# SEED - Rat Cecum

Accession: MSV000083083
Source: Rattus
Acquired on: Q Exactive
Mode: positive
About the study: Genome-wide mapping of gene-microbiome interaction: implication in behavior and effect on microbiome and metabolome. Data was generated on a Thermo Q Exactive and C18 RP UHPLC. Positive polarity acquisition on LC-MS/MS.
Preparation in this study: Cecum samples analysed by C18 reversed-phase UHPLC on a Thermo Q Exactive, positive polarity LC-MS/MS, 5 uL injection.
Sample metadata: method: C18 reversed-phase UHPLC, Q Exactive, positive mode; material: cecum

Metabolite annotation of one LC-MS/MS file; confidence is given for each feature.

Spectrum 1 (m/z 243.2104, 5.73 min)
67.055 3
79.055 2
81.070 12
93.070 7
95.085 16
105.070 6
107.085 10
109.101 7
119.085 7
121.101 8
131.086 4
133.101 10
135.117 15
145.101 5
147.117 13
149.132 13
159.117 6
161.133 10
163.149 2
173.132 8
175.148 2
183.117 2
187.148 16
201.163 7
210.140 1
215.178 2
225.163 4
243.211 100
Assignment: Composition C18H27+; not identified further. Confidence 1.00.
Fragment ions: 243.211 precursor; 201.163 C15H21+ (loss of C3H6); 187.148 C14H19+ (loss of C4H8); 175.148 C13H19+ (loss of C5H8); 173.132 C13H17+ (loss of C5H10); 163.149 C12H19+ (loss of C6H8); 161.133 C12H17+ (loss of C6H10); 159.117 C12H15+ (loss of C6H12); 149.132 C11H17+ (loss of C7H10); 147.117 C11H15+ (loss of C7H12); 145.101 C11H13+ (loss of C7H14); 135.117 C10H15+; 133.101 C10H13+; 131.086 C10H11+; 121.101 C9H13+; 119.085 C9H11+; 109.101 C8H13+; 107.085 C8H11+; 105.070 C8H9+; 95.085 C7H11+; 93.070 C7H9+; 81.070 C6H9+; 79.055 C6H7+; 67.055 C5H7+

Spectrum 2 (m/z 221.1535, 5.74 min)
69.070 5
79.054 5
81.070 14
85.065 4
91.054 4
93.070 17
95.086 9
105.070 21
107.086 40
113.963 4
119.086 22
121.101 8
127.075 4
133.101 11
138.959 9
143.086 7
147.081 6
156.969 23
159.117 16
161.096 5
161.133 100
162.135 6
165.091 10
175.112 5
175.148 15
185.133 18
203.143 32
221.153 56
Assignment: Composition C14H21O2+; not identified further. Confidence 1.00.
Fragment ions: 221.153 precursor; 203.143 C14H19O+ (loss of H2O); 185.133 C14H17+ (loss of 2 H2O); 175.148 C13H19+ (loss of CH2O2); 175.112 C12H15O+ (loss of C2H6O); 165.091 C10H13O2+ (loss of C4H8); 161.133 C12H17+ (loss of C2H4O2); 161.096 C11H13O+ (loss of C3H8O); 159.117 C12H15+ (loss of C2H6O2); 147.081 C10H11O+ (loss of C4H10O); 143.086 C11H11+ (loss of C3H10O2); 133.101 C10H13+ (loss of C4H8O2); 127.075 C7H11O2+ (loss of C7H10); 121.101 C9H13+; 119.086 C9H11+; 107.086 C8H11+; 105.070 C8H9+; 95.086 C7H11+; 93.070 C7H9+; 85.065 C5H9O+; 81.070 C6H9+; 79.054 C6H7+; 69.070 C5H9+

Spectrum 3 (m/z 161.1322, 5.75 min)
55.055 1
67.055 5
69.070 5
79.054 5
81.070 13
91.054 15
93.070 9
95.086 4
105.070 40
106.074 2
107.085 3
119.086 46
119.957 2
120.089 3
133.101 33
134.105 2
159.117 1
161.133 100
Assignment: Composition C12H17+; not identified further. Confidence 0.99.
Fragment ions: 161.133 precursor; 133.101 C10H13+ (loss of C2H4); 119.086 C9H11+ (loss of C3H6); 107.085 C8H11+ (loss of C4H6); 105.070 C8H9+ (loss of C4H8); 95.086 C7H11+ (loss of C5H6); 93.070 C7H9+ (loss of C5H8); 91.054 C7H7+ (loss of C5H10); 81.070 C6H9+ (loss of C6H8); 79.054 C6H7+ (loss of C6H10); 69.070 C5H9+ (loss of C7H8); 67.055 C5H7+ (loss of C7H10)

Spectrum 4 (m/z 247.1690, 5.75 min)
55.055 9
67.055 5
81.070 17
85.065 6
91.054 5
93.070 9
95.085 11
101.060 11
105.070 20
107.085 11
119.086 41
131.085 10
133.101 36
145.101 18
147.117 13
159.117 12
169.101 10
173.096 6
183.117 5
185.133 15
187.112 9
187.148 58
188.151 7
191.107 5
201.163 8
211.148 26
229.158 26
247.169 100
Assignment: Composition C16H23O2+; not identified further. Confidence 1.00.
Fragment ions: 247.169 precursor; 229.158 C16H21O+ (loss of H2O); 211.148 C16H19+ (loss of 2 H2O); 201.163 C15H21+ (loss of CH2O2); 191.107 C12H15O2+ (loss of C4H8); 187.148 C14H19+ (loss of C2H4O2); 187.112 C13H15O+ (loss of C3H8O); 185.133 C14H17+ (loss of C2H6O2); 183.117 C14H15+ (loss of C2H8O2); 173.096 C12H13O+ (loss of C4H10O); 169.101 C13H13+ (loss of C3H10O2); 159.117 C12H15+ (loss of C4H8O2); 147.117 C11H15+; 145.101 C11H13+; 133.101 C10H13+; 131.085 C10H11+; 119.086 C9H11+; 107.085 C8H11+; 105.070 C8H9+; 101.060 C5H9O2+; 95.085 C7H11+; 93.070 C7H9+; 91.054 C7H7+; 85.065 C5H9O+; 81.070 C6H9+; 67.055 C5H7+; 55.055 C4H7+

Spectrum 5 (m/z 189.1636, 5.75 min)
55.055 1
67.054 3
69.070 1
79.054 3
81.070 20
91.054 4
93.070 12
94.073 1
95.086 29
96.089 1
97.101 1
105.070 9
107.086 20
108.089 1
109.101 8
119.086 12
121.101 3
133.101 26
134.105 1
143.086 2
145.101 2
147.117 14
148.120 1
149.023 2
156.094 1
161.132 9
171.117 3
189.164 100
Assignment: Composition C14H21+; not identified further. Confidence 1.00.
Fragment ions: 189.164 precursor; 161.132 C12H17+ (loss of C2H4); 147.117 C11H15+ (loss of C3H6); 145.101 C11H13+ (loss of C3H8); 133.101 C10H13+ (loss of C4H8); 121.101 C9H13+ (loss of C5H8); 119.086 C9H11+ (loss of C5H10); 109.101 C8H13+ (loss of C6H8); 107.086 C8H11+ (loss of C6H10); 105.070 C8H9+ (loss of C6H12); 95.086 C7H11+ (loss of C7H10); 93.070 C7H9+ (loss of C7H12); 91.054 C7H7+ (loss of C7H14); 81.070 C6H9+; 79.054 C6H7+; 67.054 C5H7+

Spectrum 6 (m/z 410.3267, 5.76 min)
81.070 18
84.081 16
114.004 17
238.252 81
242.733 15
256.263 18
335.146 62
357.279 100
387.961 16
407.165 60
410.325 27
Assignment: Composition C24H44NO4+; not identified further. Confidence 0.98.
Fragment ions: 410.325 precursor; 357.279 C24H37O2+ (loss of 2 H2O + NH3); 256.263 C16H34NO+; 238.252 C16H32N+; 84.081 C5H10N+; 81.070 C6H9+
Structure candidates for C24H40O4 [M+NH4]+, most likely first: 0.23 Hyodeoxycholic acid, CC(CCC(=O)O)C1CCC2C3CC(O)C4CC(O)CCC4(C)C3CCC12C; 0.09 ChenoDeoxyCholic acid, CC(CCC(=O)O)C1CCC2C3C(O)CC4CC(O)CCC4(C)C3CCC12C; 0.06 CC(CCC(=O)O)C1CCC2C3CCC4CC(O)CCC4(C)C3C(O)CC12C; 0.05 Deoxycholic acid, CC(CCC(=O)O)C1CCC2C3CCC4CC(O)CCC4(C)C3CC(O)C12C; 0.05 CCC1C(O)C2C3CCC(C(C)CCC(=O)O)C3CCC2C2CCC(O)CC12; 0.52 not listed

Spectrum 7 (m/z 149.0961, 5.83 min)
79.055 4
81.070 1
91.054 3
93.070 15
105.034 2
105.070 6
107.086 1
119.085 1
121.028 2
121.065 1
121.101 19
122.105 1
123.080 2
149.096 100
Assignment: Composition C10H13O+; not identified further. Confidence 1.00.
Fragment ions: 149.096 precursor; 123.080 C8H11O+ (loss of C2H2); 121.101 C9H13+ (loss of CO); 119.085 C9H11+ (loss of CH2O); 105.070 C8H9+ (loss of C2H4O); 105.034 C7H5O+ (loss of C3H8); 93.070 C7H9+ (loss of C3H4O); 91.054 C7H7+ (loss of C3H6O); 79.055 C6H7+ (loss of C4H6O)

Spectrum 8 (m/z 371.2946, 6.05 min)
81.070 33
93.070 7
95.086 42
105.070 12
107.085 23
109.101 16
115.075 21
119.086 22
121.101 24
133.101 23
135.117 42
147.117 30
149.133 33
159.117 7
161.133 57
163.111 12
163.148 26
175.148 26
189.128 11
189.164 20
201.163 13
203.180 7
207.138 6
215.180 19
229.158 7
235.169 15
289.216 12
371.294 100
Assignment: Composition C25H39O2+; not identified further. Confidence 1.00.
Fragment ions: 371.294 precursor; 289.216 C19H29O2+ (loss of C6H10); 235.169 C15H23O2+; 229.158 C16H21O+; 215.180 C16H23+; 207.138 C13H19O2+; 203.180 C15H23+; 201.163 C15H21+; 189.164 C14H21+; 189.128 C13H17O+; 175.148 C13H19+; 163.148 C12H19+; 163.111 C11H15O+; 161.133 C12H17+; 159.117 C12H15+; 149.133 C11H17+; 147.117 C11H15+; 135.117 C10H15+; 133.101 C10H13+; 121.101 C9H13+; 119.086 C9H11+; 115.075 C6H11O2+; 109.101 C8H13+; 107.085 C8H11+; 105.070 C8H9+; 95.086 C7H11+; 93.070 C7H9+; 81.070 C6H9+
